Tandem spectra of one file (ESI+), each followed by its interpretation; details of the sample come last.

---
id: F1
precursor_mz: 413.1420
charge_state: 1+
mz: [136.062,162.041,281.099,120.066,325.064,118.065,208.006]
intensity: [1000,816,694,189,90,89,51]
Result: Characteristic ions: 136.062 protonated adenine. [M+H]+, C15H20N6O8, CC(O)C(NC(=O)Nc1ncnc2c1ncn2C1OC(CO)C(O)C1O)C(=O)O, N6-Threonylcarbamoyladenosine [level 2]. Observed at 99 s.

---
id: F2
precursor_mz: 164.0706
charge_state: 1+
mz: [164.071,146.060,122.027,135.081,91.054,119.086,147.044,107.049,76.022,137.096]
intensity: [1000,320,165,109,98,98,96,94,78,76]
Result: Fragment formulas: 146.060 C9H8NO+, 91.054 C7H7+. Composition C9H10NO2+; not identified further. Confidence 0.99. Observed at 114 s.

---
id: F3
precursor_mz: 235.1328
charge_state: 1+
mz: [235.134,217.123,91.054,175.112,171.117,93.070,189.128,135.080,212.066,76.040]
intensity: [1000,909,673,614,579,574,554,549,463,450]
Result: Composition C14H19O3+; not identified further. Confidence 1.00. Observed at 115 s.

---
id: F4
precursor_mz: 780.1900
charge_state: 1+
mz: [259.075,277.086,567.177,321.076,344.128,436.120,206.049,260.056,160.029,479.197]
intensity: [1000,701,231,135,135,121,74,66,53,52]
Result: Unknown. Observed at 96 s.

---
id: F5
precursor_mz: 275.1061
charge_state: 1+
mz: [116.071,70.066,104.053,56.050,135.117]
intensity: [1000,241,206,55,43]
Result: Likely formula C11H18N2O4S ([M+H]+, ion C11H19N2O4S+). Confidence 0.99. Observed at 113 s.
Structure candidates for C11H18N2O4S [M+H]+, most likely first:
  CSCCC(NC=O)C(=O)N1CCCC1C(=O)O (in silico) (0.23)
  not listed (0.77)

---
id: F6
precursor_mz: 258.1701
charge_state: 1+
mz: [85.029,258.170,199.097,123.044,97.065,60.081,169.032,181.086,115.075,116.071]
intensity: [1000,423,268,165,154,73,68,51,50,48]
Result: Main product ions: 199.097 C10H15O4+, 181.086 C10H13O3+, 123.044 C7H7O2+, 97.065 C6H9O+, 85.029 C4H5O2+, 60.081 C3H10N+. Fragments are those of a acylcarnitine. Mass fits CAR 6:1, C13H23NO4, as [M+H]+. Observed at 113 s.

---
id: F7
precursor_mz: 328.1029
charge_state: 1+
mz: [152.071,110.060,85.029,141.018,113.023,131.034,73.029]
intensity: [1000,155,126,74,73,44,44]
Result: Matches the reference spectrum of Acetaminophen glucuronide. Formula C14H17NO8, ion [M+H]+, structure CC(=O)Nc1ccc(OC2OC(C(=O)O)C(O)C(O)C2O)cc1. Regioisomers cannot be ruled out by MS2. Observed at 116 s.

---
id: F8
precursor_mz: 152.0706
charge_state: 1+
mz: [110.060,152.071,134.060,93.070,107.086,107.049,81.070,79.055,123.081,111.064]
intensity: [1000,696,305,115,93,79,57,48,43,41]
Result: Assigned ions: 134.060 C8H8NO+, 110.060 C6H8NO+, 107.049 C7H7O+, 93.070 C7H9+. Composition C8H10NO2+; not identified further. Confidence 1.00. Observed at 106 s.

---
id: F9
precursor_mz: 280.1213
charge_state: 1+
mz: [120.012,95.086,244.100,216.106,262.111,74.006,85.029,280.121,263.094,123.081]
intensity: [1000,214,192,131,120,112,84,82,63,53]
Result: Likely formula C11H21NO5S ([M+H]+, ion C11H22NO5S+). Confidence 0.99. Observed at 118 s.
Structure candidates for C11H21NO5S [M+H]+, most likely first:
  CCCCCC(O)C(SCC(N)C(=O)O)C(=O)O (in silico) (0.15)
  not listed (0.85)

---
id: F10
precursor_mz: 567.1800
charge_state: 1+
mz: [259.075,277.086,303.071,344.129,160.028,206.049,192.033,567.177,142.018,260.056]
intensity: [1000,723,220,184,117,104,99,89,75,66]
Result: Unknown. Observed at 97 s.

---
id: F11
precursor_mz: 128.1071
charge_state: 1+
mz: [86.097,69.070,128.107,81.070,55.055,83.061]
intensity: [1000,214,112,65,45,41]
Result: Composition C7H14NO+; not identified further. Confidence 0.99. Observed at 115 s.
Structure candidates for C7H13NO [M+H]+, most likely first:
  N-pent-4-enylacetamide, C=CCCCNC(C)=O (0.16)
  N-[(E)-pent-2-en-2-yl]acetamide, CCC=C(C)NC(C)=O (0.03)
  not listed (0.81)

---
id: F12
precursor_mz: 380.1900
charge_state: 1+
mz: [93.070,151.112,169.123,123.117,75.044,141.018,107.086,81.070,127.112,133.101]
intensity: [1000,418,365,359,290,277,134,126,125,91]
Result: Likely formula C16H26O9 ([M+NH4]+, ion C16H30NO9+). Confidence 0.93. Observed at 114 s.

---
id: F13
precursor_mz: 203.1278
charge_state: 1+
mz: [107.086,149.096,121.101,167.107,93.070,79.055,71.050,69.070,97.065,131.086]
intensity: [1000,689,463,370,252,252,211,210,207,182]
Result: Main product ions: 167.107 C10H15O2+, 149.096 C10H13O+, 107.086 C8H11+, 93.070 C7H9+, 79.055 C6H7+, 71.050 C4H7O+. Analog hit: 10-Hydroxydecanoic acid | O=C(O)CCCCCCCCCO | [M+H]+ | delta +13.9793 | +O -H2. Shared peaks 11, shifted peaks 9. Ion C10H19O4+, neutral C10H18O4. The formula is firmer than the structure. Observed at 116 s.

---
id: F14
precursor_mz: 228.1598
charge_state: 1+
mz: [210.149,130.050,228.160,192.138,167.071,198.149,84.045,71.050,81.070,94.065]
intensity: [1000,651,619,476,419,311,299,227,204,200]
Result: Composition C12H22NO3+; not identified further. Confidence 1.00. Observed at 118 s.

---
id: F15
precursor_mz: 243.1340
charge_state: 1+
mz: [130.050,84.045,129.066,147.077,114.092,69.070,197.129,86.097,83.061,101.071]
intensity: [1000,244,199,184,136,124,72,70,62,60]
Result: Fragments: 130.050 C5H8NO3+, 129.066 C5H9N2O2+, 84.045 C4H6NO+. Likely formula C11H18N2O4 ([M+H]+, ion C11H19N2O4+). Confidence 0.74. Observed at 102 s.

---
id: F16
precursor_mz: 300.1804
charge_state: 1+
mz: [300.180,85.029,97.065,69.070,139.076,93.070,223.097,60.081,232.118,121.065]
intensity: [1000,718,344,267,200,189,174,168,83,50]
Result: CAR 8:2;O, C15H25NO5, [M+H]+; acylcarnitine by its class-specific fragments. Only the carbons, unsaturation and extra oxygens of the chain are known. Observed at 108 s.

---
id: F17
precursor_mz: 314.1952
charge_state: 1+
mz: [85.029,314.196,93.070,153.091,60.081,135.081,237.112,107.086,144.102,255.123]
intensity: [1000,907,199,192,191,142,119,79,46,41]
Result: Lipid: CAR 9:2;O (C16H27NO5, [M+H]+). Observed at 101 s.

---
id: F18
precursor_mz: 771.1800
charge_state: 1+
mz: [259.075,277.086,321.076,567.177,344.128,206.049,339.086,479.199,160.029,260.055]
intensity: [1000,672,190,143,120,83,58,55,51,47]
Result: No annotation. Observed at 99 s.

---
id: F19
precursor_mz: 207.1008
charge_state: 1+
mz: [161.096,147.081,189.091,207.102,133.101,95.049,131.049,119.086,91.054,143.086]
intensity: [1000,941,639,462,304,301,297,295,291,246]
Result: Composition C12H15O3+; not identified further. Confidence 1.00. Observed at 108 s.

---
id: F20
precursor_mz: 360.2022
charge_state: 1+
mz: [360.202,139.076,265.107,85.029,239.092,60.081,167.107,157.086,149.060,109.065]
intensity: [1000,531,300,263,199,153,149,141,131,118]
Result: Likely formula C17H29NO7 ([M+H]+, ion C17H30NO7+). Class: Fatty Acyls. Confidence 0.92. Observed at 111 s.

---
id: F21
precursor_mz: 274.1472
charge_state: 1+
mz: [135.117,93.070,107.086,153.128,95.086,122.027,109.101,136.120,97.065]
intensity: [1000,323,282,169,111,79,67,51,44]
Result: Assigned ions: 135.117 C10H15+, 93.070 C7H9+. Composition C13H24NO3S+; not identified further. Confidence 0.99. Observed at 103 s.

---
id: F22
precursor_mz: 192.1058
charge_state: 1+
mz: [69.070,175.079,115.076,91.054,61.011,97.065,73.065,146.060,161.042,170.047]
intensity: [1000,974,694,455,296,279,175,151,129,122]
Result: Assigned ions: 175.079 C8H15O2S+, 115.076 C6H11O2+, 97.065 C6H9O+, 91.054 C7H7+, 69.070 C5H9+, 61.011 C2H5S+. Composition C8H18NO2S+; not identified further. Confidence 1.00. Observed at 105 s.

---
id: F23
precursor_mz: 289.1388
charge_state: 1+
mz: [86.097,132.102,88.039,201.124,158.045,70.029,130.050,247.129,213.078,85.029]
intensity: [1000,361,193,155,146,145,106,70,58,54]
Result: Assigned ions: 201.124 C9H17N2O3+, 158.045 C6H8NO4+, 132.102 C6H14NO2+, 88.039 C3H6NO2+, 86.097 C5H12N+, 70.029 C3H4NO+. Likely formula C12H20N2O6 ([M+H]+, ion C12H21N2O6+). Confidence 0.98. Observed at 111 s.

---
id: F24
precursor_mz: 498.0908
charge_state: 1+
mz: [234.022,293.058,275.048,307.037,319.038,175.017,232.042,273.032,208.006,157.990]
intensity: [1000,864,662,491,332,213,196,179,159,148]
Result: No annotation. Observed at 98 s.

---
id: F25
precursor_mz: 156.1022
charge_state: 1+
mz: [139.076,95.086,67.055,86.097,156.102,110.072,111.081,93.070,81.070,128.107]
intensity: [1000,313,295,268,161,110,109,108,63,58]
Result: Fragment formulas: 139.076 C8H11O2+, 95.086 C7H11+. Composition C8H14NO2+; not identified further. Confidence 1.00. Observed at 111 s.

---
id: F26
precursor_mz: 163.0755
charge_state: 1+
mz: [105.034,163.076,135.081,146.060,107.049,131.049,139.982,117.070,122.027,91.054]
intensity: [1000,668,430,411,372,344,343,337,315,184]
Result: Composition C10H11O2+; not identified further. Confidence 1.00. Observed at 115 s.
Structure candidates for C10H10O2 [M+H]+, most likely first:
  Benzoylacetone, CC(=O)CC(=O)c1ccccc1 (0.05)
  beta-Dolabrin, C=C(C)c1cccc(O)c(=O)c1 (0.05)
  not listed (0.90)

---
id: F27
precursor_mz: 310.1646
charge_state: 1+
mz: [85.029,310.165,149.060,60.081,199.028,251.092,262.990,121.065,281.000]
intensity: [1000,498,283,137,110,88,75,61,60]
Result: Assigned ions: 251.092 C13H15O5+, 149.060 C9H9O2+, 85.029 C4H5O2+, 60.081 C3H10N+. Composition C16H24NO5+; not identified further. Confidence 0.94. Observed at 116 s.

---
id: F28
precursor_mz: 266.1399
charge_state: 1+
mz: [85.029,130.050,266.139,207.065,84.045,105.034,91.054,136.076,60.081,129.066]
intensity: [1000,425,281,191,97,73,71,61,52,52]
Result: Tentative: Benzoyl-carnitine (C14H20NO4, [M]+), C[N+](C)(C)CC(CC(=O)O)OC(=O)c1ccccc1, or a close isomer. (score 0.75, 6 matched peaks). Observed at 113 s.

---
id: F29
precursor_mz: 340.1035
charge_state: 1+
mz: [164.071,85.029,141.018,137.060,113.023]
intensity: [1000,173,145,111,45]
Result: Main product ions: 164.071 C9H10NO2+, 141.018 C6H5O4+, 137.060 C8H9O2+, 113.023 C5H5O3+, 85.029 C4H5O2+. Composition C15H18NO8+; not identified further. Confidence 1.00. Observed at 118 s.

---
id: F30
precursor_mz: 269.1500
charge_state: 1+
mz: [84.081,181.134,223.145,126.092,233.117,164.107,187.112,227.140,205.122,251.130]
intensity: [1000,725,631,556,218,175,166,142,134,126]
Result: Likely formula C13H20N2O4 ([M+H]+, ion C13H21N2O4+). Class: Carboxylic acids and derivatives. Confidence 0.96. Observed at 116 s.
Structure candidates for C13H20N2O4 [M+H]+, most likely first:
  C#CCCC(=O)NCCCCC(NC(C)=O)C(=O)O (in silico) (0.15)
  CC(=O)NC(CCCCNCc1ccco1)C(=O)O (0.04)
  not listed (0.81)

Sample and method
Source: Homo sapiens
Mass spectrometer: Q Exactive
Preparation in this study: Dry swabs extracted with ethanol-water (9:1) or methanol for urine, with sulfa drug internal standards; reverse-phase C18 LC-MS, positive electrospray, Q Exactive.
Sample metadata: method: C18 positive ESI, Q Exactive; clinical group: healthy; extract: methanol; material: urine
Study: Amerindians UrbanizationGradient
MassIVE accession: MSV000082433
